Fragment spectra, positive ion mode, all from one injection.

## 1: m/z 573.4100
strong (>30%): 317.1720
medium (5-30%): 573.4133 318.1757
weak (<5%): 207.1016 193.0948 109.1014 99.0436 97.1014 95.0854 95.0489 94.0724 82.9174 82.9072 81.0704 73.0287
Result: C33H58NaO6+; most likely C33H58O6 as [M+Na]+. No structure assigned. (p = 0.95). Elutes at 5.7 min.

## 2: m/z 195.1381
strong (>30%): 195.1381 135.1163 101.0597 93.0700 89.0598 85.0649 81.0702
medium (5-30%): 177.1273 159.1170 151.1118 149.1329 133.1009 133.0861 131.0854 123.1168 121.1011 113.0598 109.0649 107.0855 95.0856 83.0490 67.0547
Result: Main product ions: 101.0597 C5H9O2+, 85.0649 C5H9O+, 81.0702 C6H9+. The ion is C12H19O2+. (p = 1.00). Elutes at 6.1 min.

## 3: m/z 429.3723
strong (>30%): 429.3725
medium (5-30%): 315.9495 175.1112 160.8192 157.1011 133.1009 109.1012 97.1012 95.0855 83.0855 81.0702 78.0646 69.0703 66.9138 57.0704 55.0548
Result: Peaks explained: 95.0855 C7H11+, 81.0702 C6H9+, 69.0703 C5H9+. C29H49O2+; most likely C29H48O2 as [M+H]+. No structure assigned. Class: Steroids and steroid derivatives. (p = 0.98). Elutes at 5.8 min.
Chance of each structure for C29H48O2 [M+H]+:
- CCC(CCC(C)C1CCC2C3C(=O)C=C4CC(O)CCC4(C)C3CCC12C)C(C)C (0.31)
- 6alpha-hydroxystigmast-4-en-3-one, CCC(CCC(C)C1CCC2C3CC(O)C4=CC(=O)CCC4(C)C3CCC12C)C(C)C (0.10)
- CCC(CCC(C)C1CCC2C3C(C=O)=C4CC(O)CCC4(C)C3CCC12C)C(C)C (0.09)
- CCC(CCC(C)C1CCC2C3CC(=O)C4(O)CC=CCC4(C)C3CCC12C)C(C)C (0.06)
- CCC(CCC(C)C1CCC2C3C(=O)C=C4CCC(O)CC4(C)C3CCC12C)C(C)C (0.05)
- not listed (0.39)

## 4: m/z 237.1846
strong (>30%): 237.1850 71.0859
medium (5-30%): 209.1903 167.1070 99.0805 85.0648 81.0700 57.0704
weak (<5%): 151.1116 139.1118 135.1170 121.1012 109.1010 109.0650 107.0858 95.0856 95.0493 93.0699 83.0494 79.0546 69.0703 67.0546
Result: The ion is C15H25O2+. (p = 0.99). Elutes at 4.9 min.

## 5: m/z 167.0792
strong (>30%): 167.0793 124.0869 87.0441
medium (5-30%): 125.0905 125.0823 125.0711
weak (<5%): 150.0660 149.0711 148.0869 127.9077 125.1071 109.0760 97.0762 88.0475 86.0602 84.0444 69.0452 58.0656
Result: Unassigned. Elutes at 6.6 min.

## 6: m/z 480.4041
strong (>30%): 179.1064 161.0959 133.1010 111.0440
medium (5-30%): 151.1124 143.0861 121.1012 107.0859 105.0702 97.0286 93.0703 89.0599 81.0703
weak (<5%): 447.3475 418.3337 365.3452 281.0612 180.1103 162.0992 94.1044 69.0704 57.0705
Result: C29H54NO4+; most likely C29H50O4 as [M+NH4]+. No structure assigned. (p = 0.97). Elutes at 5.9 min.

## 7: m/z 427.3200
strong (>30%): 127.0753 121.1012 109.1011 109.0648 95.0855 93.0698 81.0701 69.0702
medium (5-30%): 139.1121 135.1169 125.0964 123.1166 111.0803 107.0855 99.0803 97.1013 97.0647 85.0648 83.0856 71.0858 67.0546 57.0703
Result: Peaks explained: 127.0753 C7H11O2+, 109.0648 C7H9O+, 95.0855 C7H11+, 81.0701 C6H9+. The ion is C28H43O3+. (p = 0.92). Elutes at 5.0 min.

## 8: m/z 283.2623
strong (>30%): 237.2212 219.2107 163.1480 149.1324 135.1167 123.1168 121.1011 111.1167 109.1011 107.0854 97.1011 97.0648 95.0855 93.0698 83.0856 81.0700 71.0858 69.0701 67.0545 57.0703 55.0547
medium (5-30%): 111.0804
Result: The ion is C18H35O2+. Class: Fatty Acyls. (p = 1.00). Elutes at 5.0 min.

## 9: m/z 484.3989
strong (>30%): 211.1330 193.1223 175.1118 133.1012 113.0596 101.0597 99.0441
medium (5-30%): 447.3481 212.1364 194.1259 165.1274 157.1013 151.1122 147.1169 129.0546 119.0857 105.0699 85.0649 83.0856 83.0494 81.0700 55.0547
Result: C28H54NO5+; most likely C28H50O5 as [M+NH4]+. No structure assigned. (p = 0.96). Elutes at 5.6 min.

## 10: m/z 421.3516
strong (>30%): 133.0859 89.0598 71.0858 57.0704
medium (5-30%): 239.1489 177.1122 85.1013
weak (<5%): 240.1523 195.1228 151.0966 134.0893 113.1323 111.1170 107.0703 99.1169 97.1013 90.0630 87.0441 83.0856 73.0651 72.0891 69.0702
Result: Assigned ions: 239.1489 C10H23O6+, 85.1013 C6H13+, 71.0858 C5H11+, 57.0704 C4H9+. C23H49O6+; most likely C23H48O6 as [M+H]+. No structure assigned. Class: Organooxygen compounds. (p = 0.99). Elutes at 4.8 min.
Chance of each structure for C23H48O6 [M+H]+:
- 2-[2-[2-[2-(2-tridecoxyethoxy)ethoxy]ethoxy]ethoxy]ethanol, CCCCCCCCCCCCCOCCOCCOCCOCCOCCO (0.48)
- not listed (0.52)

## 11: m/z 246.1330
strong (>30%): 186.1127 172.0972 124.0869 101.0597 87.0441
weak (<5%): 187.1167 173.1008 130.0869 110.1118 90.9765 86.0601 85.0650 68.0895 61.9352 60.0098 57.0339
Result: C11H20NO5+; most likely C11H19NO5 as [M+H]+. No structure assigned. Class: Carboxylic acids and derivatives. (p = 0.92). Elutes at 6.3 min.
Chance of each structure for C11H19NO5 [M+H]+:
- CCC(=O)OCCN(CCOC(C)=O)C(C)=O (in silico) (0.14)
- CCC(=O)N(CCOC(C)=O)CCOC(C)=O (in silico) (0.05)
- not listed (0.81)

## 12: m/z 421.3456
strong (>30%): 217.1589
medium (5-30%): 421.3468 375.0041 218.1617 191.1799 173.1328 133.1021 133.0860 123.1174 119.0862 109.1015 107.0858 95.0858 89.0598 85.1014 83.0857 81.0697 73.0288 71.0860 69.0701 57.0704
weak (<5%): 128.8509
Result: Fragments: 217.1589 C15H21O+, 173.1328 C13H17+. The ion is C30H45O+. (p = 0.98). Elutes at 5.8 min.

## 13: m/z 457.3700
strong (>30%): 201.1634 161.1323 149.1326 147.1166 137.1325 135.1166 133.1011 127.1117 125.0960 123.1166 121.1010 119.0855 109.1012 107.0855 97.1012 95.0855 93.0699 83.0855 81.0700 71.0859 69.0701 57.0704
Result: The ion is C30H49O3+. (p = 0.93). Elutes at 5.2 min.

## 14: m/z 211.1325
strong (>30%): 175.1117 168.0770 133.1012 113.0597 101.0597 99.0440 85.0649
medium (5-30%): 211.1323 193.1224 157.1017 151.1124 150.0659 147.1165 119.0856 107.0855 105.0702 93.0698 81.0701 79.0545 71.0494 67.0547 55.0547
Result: The ion is C12H19O3+. (p = 1.00). Elutes at 5.8 min.

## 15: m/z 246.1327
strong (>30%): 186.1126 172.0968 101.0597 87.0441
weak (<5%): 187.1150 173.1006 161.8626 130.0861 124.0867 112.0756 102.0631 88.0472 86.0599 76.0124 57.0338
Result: Fragment formulas: 186.1126 C9H16NO3+, 172.0968 C8H14NO3+, 101.0597 C5H9O2+, 87.0441 C4H7O2+. C11H20NO5+; most likely C11H19NO5 as [M+H]+. No structure assigned. Class: Carboxylic acids and derivatives. (p = 0.92). Elutes at 5.9 min.
Chance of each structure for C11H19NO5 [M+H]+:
- CCC(=O)OCCN(CCOC(C)=O)C(C)=O (in silico) (0.14)
- CCC(=O)N(CCOC(C)=O)CCOC(C)=O (in silico) (0.05)
- not listed (0.81)

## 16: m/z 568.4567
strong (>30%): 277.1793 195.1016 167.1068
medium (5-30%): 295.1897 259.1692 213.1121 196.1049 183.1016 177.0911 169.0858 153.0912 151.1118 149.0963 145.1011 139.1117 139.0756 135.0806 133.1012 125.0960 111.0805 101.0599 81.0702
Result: Assigned ions: 195.1016 C11H15O3+, 167.1068 C10H15O2+. C33H62NO6+; most likely C33H58O6 as [M+NH4]+. No structure assigned. (p = 0.98). Elutes at 5.7 min.

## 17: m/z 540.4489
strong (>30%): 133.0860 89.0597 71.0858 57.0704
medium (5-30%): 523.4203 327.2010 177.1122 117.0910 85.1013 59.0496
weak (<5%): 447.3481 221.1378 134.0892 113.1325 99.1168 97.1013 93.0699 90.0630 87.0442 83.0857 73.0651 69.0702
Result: C28H62NO8+; most likely C28H58O8 as [M+NH4]+. No structure assigned. (p = 0.98). Elutes at 4.9 min.
Chance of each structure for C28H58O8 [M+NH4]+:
- CCCCCCCCCCCCCCOCCOCCOCCOCCOCCOCCOCCO (0.48)
- not listed (0.52)

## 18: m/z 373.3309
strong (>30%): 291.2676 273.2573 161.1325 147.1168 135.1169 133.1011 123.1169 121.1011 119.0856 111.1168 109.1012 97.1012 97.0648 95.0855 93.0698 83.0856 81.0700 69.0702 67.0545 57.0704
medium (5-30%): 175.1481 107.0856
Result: Fragment formulas: 95.0855 C7H11+, 81.0700 C6H9+. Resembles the [M+H]+ spectrum of MG 24:1 (m/z 441.3938); the precursor differs by -C5H8. Ion C22H45O4+, neutral C22H44O4. The scaffold is a hypothesis. Elutes at 4.9 min.

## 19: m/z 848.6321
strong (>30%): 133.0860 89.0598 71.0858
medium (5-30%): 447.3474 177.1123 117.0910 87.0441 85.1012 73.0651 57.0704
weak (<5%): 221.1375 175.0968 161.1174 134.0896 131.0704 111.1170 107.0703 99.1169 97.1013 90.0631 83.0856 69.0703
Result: Fragment formulas: 177.1123 C8H17O4+, 89.0598 C4H9O2+, 87.0441 C4H7O2+, 85.1012 C6H13+, 71.0858 C5H11+, 57.0704 C4H9+. C42H90NO15+; most likely C42H86O15 as [M+NH4]+. No structure assigned. Class: Organooxygen compounds. (p = 0.96). Elutes at 4.8 min.
Chance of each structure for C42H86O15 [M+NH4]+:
- CCCCCCCCCCCCCCOCCOCCOCCOCCOCCOCCOCCOCCOCCOCCOCCOCCOCCOCCO (0.30)
- not listed (0.70)

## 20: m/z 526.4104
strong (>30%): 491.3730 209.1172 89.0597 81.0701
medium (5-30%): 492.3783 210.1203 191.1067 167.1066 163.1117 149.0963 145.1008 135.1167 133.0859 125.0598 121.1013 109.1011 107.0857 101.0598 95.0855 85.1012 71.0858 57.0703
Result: Assigned ions: 491.3730 C30H51O5+, 209.1172 C12H17O3+. C30H56NO6+; most likely C30H52O6 as [M+NH4]+. No structure assigned. (p = 0.99). Elutes at 5.5 min.

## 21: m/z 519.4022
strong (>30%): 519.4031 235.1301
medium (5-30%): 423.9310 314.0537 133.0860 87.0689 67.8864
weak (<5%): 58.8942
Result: Unknown. Elutes at 5.8 min.

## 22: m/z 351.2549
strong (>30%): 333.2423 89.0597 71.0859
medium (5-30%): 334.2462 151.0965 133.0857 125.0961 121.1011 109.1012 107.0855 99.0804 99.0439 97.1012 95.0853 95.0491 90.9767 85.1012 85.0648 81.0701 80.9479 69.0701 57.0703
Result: C21H35O4+; most likely C21H34O4 as [M+H]+. No structure assigned. (p = 0.95). Elutes at 5.1 min.

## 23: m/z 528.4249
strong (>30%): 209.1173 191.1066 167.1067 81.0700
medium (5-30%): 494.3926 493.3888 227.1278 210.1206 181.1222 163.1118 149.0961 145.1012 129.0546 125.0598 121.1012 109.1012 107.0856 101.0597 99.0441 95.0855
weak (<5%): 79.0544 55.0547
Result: C30H58NO6+; most likely C30H54O6 as [M+NH4]+. No structure assigned. (p = 0.96). Elutes at 5.7 min.

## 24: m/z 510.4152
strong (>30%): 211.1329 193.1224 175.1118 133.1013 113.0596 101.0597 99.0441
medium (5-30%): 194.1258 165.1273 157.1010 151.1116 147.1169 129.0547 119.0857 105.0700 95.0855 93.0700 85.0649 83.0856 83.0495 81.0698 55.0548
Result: Main product ions: 211.1329 C12H19O3+, 193.1224 C12H17O2+, 175.1118 C12H15O+, 113.0596 C6H9O2+, 101.0597 C5H9O2+, 99.0441 C5H7O2+. C30H56NO5+; most likely C30H52O5 as [M+NH4]+. No structure assigned. (p = 0.92). Elutes at 5.6 min.

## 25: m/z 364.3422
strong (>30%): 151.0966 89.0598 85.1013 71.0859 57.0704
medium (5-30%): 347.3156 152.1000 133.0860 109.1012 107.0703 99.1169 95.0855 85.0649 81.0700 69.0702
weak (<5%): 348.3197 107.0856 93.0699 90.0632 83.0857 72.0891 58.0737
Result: Main product ions: 347.3156 C20H43O4+, 151.0966 C6H15O4+, 107.0703 C4H11O3+, 85.1013 C6H13+, 71.0859 C5H11+, 57.0704 C4H9+. C20H46NO4+; most likely C20H42O4 as [M+NH4]+. No structure assigned. Class: Organooxygen compounds. (p = 0.97). Elutes at 4.8 min.
Chance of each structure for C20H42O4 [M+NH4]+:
- 2-[2-(2-tetradecoxyethoxy)ethoxy]ethanol, CCCCCCCCCCCCCCOCCOCCOCCO (0.44)
- not listed (0.56)

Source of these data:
Source: Homo sapiens
Acquired on: Q Exactive
Extract: ethanol-water (9:1)
Material: oral cavity swab
Method: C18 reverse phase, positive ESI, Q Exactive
Time: day 3
